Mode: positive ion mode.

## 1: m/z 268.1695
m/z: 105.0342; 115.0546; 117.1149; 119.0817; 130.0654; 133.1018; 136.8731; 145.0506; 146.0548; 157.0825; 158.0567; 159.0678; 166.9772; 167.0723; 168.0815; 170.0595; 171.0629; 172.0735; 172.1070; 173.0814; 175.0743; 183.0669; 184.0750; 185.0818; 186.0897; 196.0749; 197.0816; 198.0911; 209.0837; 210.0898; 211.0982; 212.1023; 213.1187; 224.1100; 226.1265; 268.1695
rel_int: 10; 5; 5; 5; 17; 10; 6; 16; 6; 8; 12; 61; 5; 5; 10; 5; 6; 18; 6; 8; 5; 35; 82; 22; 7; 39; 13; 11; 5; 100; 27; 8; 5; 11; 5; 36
Peaks explained: 210.0898 C14H12NO+, 196.0749 C13H10NO+, 184.0750 C12H10NO+, 130.0654 C9H8N+. Formula only (level 4): C18H21NO, [M+H]+. Elutes at 362 s.

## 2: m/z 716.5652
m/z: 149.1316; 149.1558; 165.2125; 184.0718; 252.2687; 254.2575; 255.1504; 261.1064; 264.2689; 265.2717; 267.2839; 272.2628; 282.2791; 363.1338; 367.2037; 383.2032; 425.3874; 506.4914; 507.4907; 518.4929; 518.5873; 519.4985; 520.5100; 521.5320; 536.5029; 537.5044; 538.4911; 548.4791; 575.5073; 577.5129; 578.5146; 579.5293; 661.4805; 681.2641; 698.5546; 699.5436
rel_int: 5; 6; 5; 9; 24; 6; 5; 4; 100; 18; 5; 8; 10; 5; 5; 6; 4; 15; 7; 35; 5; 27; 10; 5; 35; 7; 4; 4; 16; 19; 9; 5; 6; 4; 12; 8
Assigned ions: 518.4929 C34H64NO2+, 264.2689 C18H34N+. C40H77NO9, [M+H]+: HexCer 34:1;O3 or an isomer (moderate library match). Compound class: hexosylceramide. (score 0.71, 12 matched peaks). Elutes at 658 s.

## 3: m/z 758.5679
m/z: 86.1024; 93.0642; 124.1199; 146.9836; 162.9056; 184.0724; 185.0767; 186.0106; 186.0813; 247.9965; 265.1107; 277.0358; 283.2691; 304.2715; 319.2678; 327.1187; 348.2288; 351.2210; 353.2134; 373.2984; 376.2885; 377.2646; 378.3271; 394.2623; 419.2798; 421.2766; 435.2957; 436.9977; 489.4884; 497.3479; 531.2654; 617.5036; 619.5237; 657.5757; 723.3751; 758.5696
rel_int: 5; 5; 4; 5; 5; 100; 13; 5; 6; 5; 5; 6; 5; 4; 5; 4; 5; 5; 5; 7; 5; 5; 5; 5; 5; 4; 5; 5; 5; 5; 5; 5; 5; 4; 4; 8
Fragment formulas: 348.2288 C17H35NO4P+, 247.9965 C7H7NO7P+, 184.0724 C5H15NO4P+. Lipid PC 34:2 (C42H80NO8P, [M+H]+); chains and positions are not fixed. Elutes at 528 s.

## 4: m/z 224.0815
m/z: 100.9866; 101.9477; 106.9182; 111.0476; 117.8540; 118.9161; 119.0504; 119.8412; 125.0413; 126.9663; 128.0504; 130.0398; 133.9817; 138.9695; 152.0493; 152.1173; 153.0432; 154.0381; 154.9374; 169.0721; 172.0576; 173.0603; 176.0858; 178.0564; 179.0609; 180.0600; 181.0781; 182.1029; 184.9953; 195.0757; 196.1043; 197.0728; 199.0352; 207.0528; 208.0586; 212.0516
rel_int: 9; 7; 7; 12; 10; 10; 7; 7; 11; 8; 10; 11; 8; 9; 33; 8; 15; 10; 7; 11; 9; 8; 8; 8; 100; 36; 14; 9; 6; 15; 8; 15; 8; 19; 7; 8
Fragment formulas: 179.0609 C12H7N2+, 152.0493 C11H6N+, 130.0398 C7H4N3+. C13H10N3O+; most likely C13H9N3O as [M+H]+. No structure assigned. Elutes at 258 s.
Structure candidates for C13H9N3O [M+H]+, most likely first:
phenazine-1-carboxamide, NC(=O)c1cccc2nc3ccccc3nc12 0.43
not listed 0.57

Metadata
Source: Pseudomonas aeruginosa
MS platform: maXis
Study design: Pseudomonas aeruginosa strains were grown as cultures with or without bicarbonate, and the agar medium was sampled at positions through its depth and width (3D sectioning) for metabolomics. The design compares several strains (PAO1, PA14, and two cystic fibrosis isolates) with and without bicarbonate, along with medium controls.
Treatment: bicarbonate
Strain: PA14
Title: Bicarbonate and Pseudomonas 3D
